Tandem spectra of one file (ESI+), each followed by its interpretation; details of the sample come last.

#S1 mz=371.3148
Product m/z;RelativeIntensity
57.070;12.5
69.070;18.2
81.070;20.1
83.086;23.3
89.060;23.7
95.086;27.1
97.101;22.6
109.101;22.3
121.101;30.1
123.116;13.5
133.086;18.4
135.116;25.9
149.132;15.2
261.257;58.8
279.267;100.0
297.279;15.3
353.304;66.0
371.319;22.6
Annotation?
Composition C22H43O4+; not identified further. Confidence 1.00. It comes off at 18.5 min.
Annotated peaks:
- 57.070: C4H9+
- 69.070: C5H9+
- 81.070: C6H9+
- 83.086: C6H11+
- 95.086: C7H11+
- 97.101: C7H13+
- 109.101: C8H13+
- 121.101: C9H13+
- 123.116: C9H15+
- 135.116: C10H15+
- 149.132: C11H17+
- 261.257: C19H33+ (C3H10O4 lost)
- 279.267: C19H35O+ (C3H8O3 lost)
- 297.279: C19H37O2+ (C3H6O2 lost)
- 353.304: C22H41O3+ (H2O lost)
- 371.319: precursor

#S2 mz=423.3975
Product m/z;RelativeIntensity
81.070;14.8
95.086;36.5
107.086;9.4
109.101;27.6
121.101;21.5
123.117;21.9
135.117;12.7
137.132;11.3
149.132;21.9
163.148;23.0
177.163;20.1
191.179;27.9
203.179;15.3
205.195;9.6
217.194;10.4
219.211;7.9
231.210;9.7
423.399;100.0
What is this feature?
Composition C31H51+; not identified further. Confidence 0.92. It comes off at 18.5 min.
Annotated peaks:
- 81.070: C6H9+
- 95.086: C7H11+
- 107.086: C8H11+
- 109.101: C8H13+
- 121.101: C9H13+
- 123.117: C9H15+
- 135.117: C10H15+
- 137.132: C10H17+
- 149.132: C11H17+
- 163.148: C12H19+
- 177.163: C13H21+
- 191.179: C14H23+
- 203.179: C15H23+
- 205.195: C15H25+
- 217.194: C16H25+
- 219.211: C16H27+
- 231.210: C17H27+ (C14H24 lost)
- 423.399: precursor

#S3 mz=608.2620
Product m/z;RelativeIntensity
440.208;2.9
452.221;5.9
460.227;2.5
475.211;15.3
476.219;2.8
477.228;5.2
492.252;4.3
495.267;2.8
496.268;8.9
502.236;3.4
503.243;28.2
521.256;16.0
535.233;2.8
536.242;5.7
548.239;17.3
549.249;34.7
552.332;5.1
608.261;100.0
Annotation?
Unassigned. It comes off at 18.6 min.

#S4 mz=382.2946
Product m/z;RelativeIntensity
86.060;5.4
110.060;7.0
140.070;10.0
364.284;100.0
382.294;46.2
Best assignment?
Composition C22H40NO4+; not identified further. Confidence 0.97. It comes off at 18.6 min.
Annotated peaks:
- 86.060: C4H8NO+
- 110.060: C6H8NO+
- 140.070: C7H10NO2+
- 364.284: C22H38NO3+ (H2O lost)
- 382.294: precursor

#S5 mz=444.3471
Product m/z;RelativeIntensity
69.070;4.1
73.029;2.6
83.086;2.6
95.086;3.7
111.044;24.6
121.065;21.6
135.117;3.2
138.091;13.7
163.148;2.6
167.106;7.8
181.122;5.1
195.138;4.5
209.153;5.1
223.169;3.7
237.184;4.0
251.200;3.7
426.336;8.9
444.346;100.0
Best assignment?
Best ion formula, uncertain: C28H46NO3+. Confidence 0.70. It comes off at 18.8 min.
Annotated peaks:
- 69.070: C5H9+
- 73.029: C3H5O2+
- 83.086: C6H11+
- 95.086: C7H11+
- 111.044: C6H7O2+
- 121.065: C8H9O+
- 135.117: C10H15+
- 138.091: C8H12NO+
- 163.148: C12H19+
- 167.106: C10H15O2+
- 181.122: C11H17O2+
- 195.138: C12H19O2+
- 209.153: C13H21O2+
- 223.169: C14H23O2+
- 237.184: C15H25O2+
- 251.200: C16H27O2+ (C12H19NO lost)
- 426.336: C28H44NO2+ (H2O lost)
- 444.346: precursor

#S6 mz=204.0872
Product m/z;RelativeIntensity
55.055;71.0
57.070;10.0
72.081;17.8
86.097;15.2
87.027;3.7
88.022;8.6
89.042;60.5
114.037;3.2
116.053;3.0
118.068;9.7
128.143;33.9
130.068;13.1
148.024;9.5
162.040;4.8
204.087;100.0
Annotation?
Composition C9H18NS2+; not identified further. Confidence 0.94. It comes off at 18.9 min.
Annotated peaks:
- 55.055: C4H7+ (C5H11NS2 lost)
- 57.070: C4H9+ (C5H9NS2 lost)
- 72.081: C4H10N+ (C5H8S2 lost)
- 86.097: C5H12N+ (C4H6S2 lost)
- 87.027: C4H7S+ (C5H11NS lost)
- 88.022: C3H6NS+ (C6H12S lost)
- 89.042: C4H9S+ (C5H9NS lost)
- 114.037: C5H8NS+ (C4H10S lost)
- 116.053: C5H10NS+ (C4H8S lost)
- 118.068: C5H12NS+ (C4H6S lost)
- 128.143: C8H18N+ (CS2 lost)
- 130.068: C6H12NS+ (C3H6S lost)
- 148.024: C5H10NS2+ (C4H8 lost)
- 162.040: C6H12NS2+ (C3H6 lost)
- 204.087: precursor

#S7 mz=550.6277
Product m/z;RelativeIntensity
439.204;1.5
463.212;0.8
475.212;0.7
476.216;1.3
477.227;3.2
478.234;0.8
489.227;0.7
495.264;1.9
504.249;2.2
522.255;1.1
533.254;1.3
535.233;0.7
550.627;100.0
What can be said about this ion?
Unassigned. It comes off at 18.9 min.

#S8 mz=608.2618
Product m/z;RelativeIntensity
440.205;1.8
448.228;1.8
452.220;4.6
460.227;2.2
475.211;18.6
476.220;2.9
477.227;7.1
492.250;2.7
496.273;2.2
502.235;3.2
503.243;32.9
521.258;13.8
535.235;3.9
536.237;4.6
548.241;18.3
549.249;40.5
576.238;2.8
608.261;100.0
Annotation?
Unknown. It comes off at 18.9 min.

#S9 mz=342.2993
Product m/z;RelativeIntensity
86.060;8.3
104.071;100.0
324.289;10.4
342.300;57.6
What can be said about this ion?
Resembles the [M+H]+ spectrum of Thr-C16:0 (CCCCCCCCCCCCCCCC(=O)NC(C(=O)O)C(C)O, m/z 358.2952); the precursor differs by -O. 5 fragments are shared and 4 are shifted. Likely C20H39NO3, observed as [M+H]+. Suggests one oxygen fewer (a deoxy form). The formula is firmer than the structure. It comes off at 19.0 min.
Annotated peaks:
- 86.060: C4H8NO+
- 104.071: C4H10NO2+
- 324.289: C20H38NO2+ (H2O lost)
- 342.300: precursor

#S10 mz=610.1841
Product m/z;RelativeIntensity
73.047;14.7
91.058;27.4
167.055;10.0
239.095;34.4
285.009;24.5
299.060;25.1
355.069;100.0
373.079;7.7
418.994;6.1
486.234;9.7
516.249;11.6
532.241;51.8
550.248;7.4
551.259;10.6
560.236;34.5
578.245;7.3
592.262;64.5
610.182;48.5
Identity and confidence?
Unknown. It comes off at 19.0 min.

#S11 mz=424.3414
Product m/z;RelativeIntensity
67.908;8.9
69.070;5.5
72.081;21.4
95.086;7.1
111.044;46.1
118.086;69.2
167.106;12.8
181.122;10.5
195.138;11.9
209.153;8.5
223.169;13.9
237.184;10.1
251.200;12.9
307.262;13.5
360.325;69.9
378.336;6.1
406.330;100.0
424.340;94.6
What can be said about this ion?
Composition C25H46NO4+; not identified further. Class: Carboxylic acids and derivatives. Confidence 0.99. It comes off at 19.2 min.
Annotated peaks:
- 69.070: C5H9+
- 72.081: C4H10N+
- 95.086: C7H11+
- 111.044: C6H7O2+
- 118.086: C5H12NO2+
- 167.106: C10H15O2+
- 181.122: C11H17O2+
- 195.138: C12H19O2+
- 209.153: C13H21O2+
- 223.169: C14H23O2+
- 237.184: C15H25O2+ (C10H21NO2 lost)
- 251.200: C16H27O2+ (C9H19NO2 lost)
- 307.262: C20H35O2+ (C5H11NO2 lost)
- 360.325: C24H42NO+ (CH2O2 + H2O lost)
- 378.336: C24H44NO2+ (CH2O2 lost)
- 406.330: C25H44NO3+ (H2O lost)
- 424.340: precursor

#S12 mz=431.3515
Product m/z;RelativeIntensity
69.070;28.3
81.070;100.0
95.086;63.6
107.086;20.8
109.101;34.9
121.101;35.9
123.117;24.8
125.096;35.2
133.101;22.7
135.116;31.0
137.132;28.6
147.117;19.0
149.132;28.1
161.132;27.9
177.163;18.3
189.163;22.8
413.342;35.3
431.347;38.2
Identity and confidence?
Composition C28H47O3+; not identified further. Confidence 0.98. It comes off at 19.4 min.
Annotated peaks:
- 69.070: C5H9+
- 81.070: C6H9+
- 95.086: C7H11+
- 107.086: C8H11+
- 109.101: C8H13+
- 121.101: C9H13+
- 123.117: C9H15+
- 125.096: C8H13O+
- 133.101: C10H13+
- 135.116: C10H15+
- 137.132: C10H17+
- 147.117: C11H15+
- 149.132: C11H17+
- 161.132: C12H17+
- 177.163: C13H21+
- 189.163: C14H21+
- 431.347: precursor

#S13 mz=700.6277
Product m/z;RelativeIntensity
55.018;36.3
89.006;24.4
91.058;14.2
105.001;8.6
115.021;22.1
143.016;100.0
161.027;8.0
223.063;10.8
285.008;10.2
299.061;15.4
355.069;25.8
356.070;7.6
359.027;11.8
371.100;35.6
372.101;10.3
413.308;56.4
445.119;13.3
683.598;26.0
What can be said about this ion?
Not annotated. It comes off at 19.5 min.

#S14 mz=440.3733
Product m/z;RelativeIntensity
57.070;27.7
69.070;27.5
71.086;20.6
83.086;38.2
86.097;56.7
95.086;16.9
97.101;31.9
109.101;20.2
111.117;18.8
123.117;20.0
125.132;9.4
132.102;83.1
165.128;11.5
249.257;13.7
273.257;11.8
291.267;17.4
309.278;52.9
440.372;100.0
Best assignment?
Best ion formula, uncertain: C26H50NO4+. Confidence 0.55. It comes off at 19.7 min.
Annotated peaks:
- 57.070: C4H9+
- 69.070: C5H9+
- 71.086: C5H11+
- 83.086: C6H11+
- 86.097: C5H12N+
- 95.086: C7H11+
- 97.101: C7H13+
- 109.101: C8H13+
- 111.117: C8H15+
- 123.117: C9H15+
- 125.132: C9H17+
- 132.102: C6H14NO2+
- 165.128: C11H17O+
- 249.257: C18H33+ (C8H17NO4 lost)
- 291.267: C20H35O+ (C6H15NO3 lost)
- 309.278: C20H37O2+ (C6H13NO2 lost)
- 440.372: precursor

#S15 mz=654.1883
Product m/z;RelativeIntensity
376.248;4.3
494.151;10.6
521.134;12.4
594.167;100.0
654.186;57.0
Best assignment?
No annotation. It comes off at 19.8 min.

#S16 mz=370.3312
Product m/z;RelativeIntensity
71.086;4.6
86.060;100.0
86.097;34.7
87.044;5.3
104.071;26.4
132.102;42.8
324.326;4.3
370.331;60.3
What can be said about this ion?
Likely formula C22H43NO3 ([M+H]+, ion C22H44NO3+). Confidence 0.94. It comes off at 19.8 min.
Annotated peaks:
- 71.086: C5H11+
- 86.060: C4H8NO+
- 86.097: C5H12N+
- 87.044: C4H7O2+
- 104.071: C4H10NO2+
- 132.102: C6H14NO2+
- 324.326: C21H42NO+ (CH2O2 lost)
- 370.331: precursor
Possible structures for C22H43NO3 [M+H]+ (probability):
- N-Stearoyl GABA, CCCCCCCCCCCCCCCCCC(=O)NCCCC(=O)O, p=24%
- none of these, p=76%

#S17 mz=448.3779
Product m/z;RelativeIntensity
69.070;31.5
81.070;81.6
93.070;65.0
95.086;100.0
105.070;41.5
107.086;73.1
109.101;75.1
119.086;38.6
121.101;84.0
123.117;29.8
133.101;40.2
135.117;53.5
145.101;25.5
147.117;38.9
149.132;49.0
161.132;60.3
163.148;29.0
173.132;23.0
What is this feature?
Likely formula C28H46O3 ([M+NH4]+, ion C28H50NO3+). Confidence 0.91. It comes off at 19.9 min.
Annotated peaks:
- 69.070: C5H9+
- 81.070: C6H9+
- 93.070: C7H9+
- 95.086: C7H11+
- 105.070: C8H9+
- 107.086: C8H11+
- 109.101: C8H13+
- 119.086: C9H11+
- 121.101: C9H13+
- 123.117: C9H15+
- 133.101: C10H13+
- 135.117: C10H15+
- 145.101: C11H13+
- 147.117: C11H15+
- 149.132: C11H17+
- 161.132: C12H17+
- 163.148: C12H19+
- 173.132: C13H17+

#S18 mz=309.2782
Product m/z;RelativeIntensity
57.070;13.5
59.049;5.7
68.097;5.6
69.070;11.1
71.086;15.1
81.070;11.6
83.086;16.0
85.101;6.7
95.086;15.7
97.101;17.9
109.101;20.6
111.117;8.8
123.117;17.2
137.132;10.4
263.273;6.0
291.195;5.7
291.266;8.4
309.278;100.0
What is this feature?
Composition C20H37O2+; not identified further. Class: Fatty Acyls. Confidence 1.00. It comes off at 20.3 min.
Annotated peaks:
- 57.070: C4H9+
- 59.049: C3H7O+
- 69.070: C5H9+
- 71.086: C5H11+
- 81.070: C6H9+
- 83.086: C6H11+
- 85.101: C6H13+
- 95.086: C7H11+
- 97.101: C7H13+
- 109.101: C8H13+
- 111.117: C8H15+ (C12H22O2 lost)
- 123.117: C9H15+ (C11H22O2 lost)
- 137.132: C10H17+ (C10H20O2 lost)
- 263.273: C19H35+ (CH2O2 lost)
- 309.278: precursor

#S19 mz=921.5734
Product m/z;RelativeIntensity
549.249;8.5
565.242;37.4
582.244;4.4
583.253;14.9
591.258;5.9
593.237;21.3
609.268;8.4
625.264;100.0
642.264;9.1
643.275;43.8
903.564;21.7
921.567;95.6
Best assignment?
Not annotated. It comes off at 20.4 min.

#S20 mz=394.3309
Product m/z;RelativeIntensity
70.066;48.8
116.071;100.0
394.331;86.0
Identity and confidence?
Likely formula C24H43NO3 ([M+H]+, ion C24H44NO3+). Confidence 0.91. It comes off at 20.4 min.
Annotated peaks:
- 70.066: C4H8N+
- 116.071: C5H10NO2+
- 394.331: precursor

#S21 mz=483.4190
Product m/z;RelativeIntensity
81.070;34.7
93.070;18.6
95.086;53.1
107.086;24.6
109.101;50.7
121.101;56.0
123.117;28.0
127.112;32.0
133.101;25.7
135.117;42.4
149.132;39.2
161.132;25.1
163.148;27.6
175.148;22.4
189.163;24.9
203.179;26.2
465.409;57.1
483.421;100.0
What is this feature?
Composition C33H55O2+; not identified further. Confidence 0.97. It comes off at 20.5 min.
Annotated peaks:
- 81.070: C6H9+
- 93.070: C7H9+
- 95.086: C7H11+
- 107.086: C8H11+
- 109.101: C8H13+
- 121.101: C9H13+
- 123.117: C9H15+
- 127.112: C8H15O+
- 133.101: C10H13+
- 135.117: C10H15+
- 149.132: C11H17+
- 161.132: C12H17+
- 163.148: C12H19+
- 175.148: C13H19+
- 189.163: C14H21+
- 203.179: C15H23+
- 465.409: C33H53O+ (H2O lost)
- 483.421: precursor

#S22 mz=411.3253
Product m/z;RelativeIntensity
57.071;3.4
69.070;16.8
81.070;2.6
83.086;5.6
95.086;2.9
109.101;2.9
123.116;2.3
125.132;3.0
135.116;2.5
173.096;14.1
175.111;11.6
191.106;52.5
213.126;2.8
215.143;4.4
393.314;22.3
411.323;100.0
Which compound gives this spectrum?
Composition C28H43O2+; not identified further. Class: Steroids and steroid derivatives. Confidence 1.00. It comes off at 20.6 min.
Annotated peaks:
- 57.071: C4H9+
- 69.070: C5H9+
- 81.070: C6H9+
- 83.086: C6H11+
- 95.086: C7H11+
- 109.101: C8H13+
- 123.116: C9H15+
- 125.132: C9H17+
- 135.116: C10H15+
- 173.096: C12H13O+
- 175.111: C12H15O+
- 191.106: C12H15O2+
- 213.126: C15H17O+ (C13H26O lost)
- 215.143: C15H19O+ (C13H24O lost)
- 393.314: C28H41O+ (H2O lost)
- 411.323: precursor
Possible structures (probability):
- C=C(CCC(C)C1CCC2C3=C(CCC21C)C1(C)CCC(O)CC1=CC3=O)C(C)C as [M+H]+ (in silico), p=10%
- Ergosterol peroxide, CC(C)C(C)C=CC(C)C1CCC2C1(C)CCC1C23C=CC2(CC(O)CCC12C)OO3 as [M+H-H2O]+, p=4%
- none of these, p=86%

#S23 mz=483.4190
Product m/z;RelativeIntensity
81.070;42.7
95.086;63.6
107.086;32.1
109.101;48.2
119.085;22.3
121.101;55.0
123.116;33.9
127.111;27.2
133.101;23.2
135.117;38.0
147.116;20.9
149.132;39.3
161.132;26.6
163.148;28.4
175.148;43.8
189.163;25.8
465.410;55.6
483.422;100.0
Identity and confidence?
Unknown. It comes off at 20.7 min.

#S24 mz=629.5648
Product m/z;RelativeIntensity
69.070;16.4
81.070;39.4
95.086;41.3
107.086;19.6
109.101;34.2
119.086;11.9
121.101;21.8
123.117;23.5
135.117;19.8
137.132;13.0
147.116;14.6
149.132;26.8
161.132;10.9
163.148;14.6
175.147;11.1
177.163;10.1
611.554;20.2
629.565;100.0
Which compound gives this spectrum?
C45H73O+ fits the precursor and fragments; [M+H]+ of C45H72O. Structure not assigned. It comes off at 20.8 min.
Annotated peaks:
- 69.070: C5H9+
- 81.070: C6H9+
- 95.086: C7H11+
- 107.086: C8H11+
- 109.101: C8H13+
- 119.086: C9H11+
- 121.101: C9H13+
- 123.117: C9H15+
- 135.117: C10H15+
- 137.132: C10H17+
- 147.116: C11H15+
- 149.132: C11H17+
- 161.132: C12H17+
- 163.148: C12H19+
- 175.147: C13H19+
- 177.163: C13H21+
- 611.554: C45H71+ (H2O lost)
- 629.565: precursor

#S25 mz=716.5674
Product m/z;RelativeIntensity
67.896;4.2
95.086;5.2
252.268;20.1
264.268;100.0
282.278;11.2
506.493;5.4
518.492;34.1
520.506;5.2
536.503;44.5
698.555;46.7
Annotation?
C40H77NO9, seen as [M+H]+: HexCer 34:1;O3. It comes off at 20.8 min.
Annotated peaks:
- 252.268: C17H34N+
- 264.268: C18H34N+
- 282.278: C18H36NO+
- 506.493: C33H64NO2+
- 518.492: C34H64NO2+ (C6H14O7 lost)
- 536.503: C34H66NO3+ (C6H12O6 lost)

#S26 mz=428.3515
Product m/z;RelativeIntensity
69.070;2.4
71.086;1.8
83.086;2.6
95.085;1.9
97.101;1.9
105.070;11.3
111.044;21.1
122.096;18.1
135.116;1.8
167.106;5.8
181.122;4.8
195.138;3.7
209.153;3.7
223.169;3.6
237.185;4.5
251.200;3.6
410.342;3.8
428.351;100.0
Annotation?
Likely formula C28H45NO2 ([M+H]+, ion C28H46NO2+). Confidence 0.78. It comes off at 20.8 min.
Annotated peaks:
- 69.070: C5H9+
- 71.086: C5H11+
- 83.086: C6H11+
- 95.085: C7H11+
- 97.101: C7H13+
- 105.070: C8H9+
- 111.044: C6H7O2+
- 122.096: C8H12N+
- 135.116: C10H15+
- 167.106: C10H15O2+
- 181.122: C11H17O2+
- 195.138: C12H19O2+
- 209.153: C13H21O2+
- 223.169: C14H23O2+
- 237.185: C15H25O2+ (C13H21N lost)
- 251.200: C16H27O2+ (C12H19N lost)
- 410.342: C28H44NO+ (H2O lost)
- 428.351: precursor

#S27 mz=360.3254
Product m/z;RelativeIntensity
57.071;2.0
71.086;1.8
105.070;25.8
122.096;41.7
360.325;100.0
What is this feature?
Likely formula C24H41NO ([M+H]+, ion C24H42NO+). Confidence 0.99. It comes off at 20.8 min.
Annotated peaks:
- 57.071: C4H9+
- 71.086: C5H11+
- 105.070: C8H9+
- 122.096: C8H12N+
- 360.325: precursor
Possible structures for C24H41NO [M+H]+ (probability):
- C16 0 N-Acyl 2-phenylethylamine, CCCCCCCCCCCCCCCC(=O)NCCc1ccccc1, p=30%
- none of these, p=70%

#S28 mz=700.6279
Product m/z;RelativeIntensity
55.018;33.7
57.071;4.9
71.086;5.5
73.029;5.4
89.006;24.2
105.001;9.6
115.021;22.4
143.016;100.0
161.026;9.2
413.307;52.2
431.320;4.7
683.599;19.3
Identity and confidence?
Unassigned. It comes off at 20.9 min.

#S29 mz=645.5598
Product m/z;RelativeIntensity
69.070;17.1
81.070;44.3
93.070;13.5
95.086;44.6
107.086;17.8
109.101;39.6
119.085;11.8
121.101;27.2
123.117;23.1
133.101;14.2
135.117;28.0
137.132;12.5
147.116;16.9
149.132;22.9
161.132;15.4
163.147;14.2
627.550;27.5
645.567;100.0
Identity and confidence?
Unknown. It comes off at 21.1 min.

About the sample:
Species: Solanum
MS platform: Q Exactive Plus
Preparation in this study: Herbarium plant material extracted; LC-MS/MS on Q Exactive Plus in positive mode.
Material: herbarium plant specimen
Method: positive mode, Q Exactive Plus
Project: RFA Herbarium Solanum samples 2018
Accession: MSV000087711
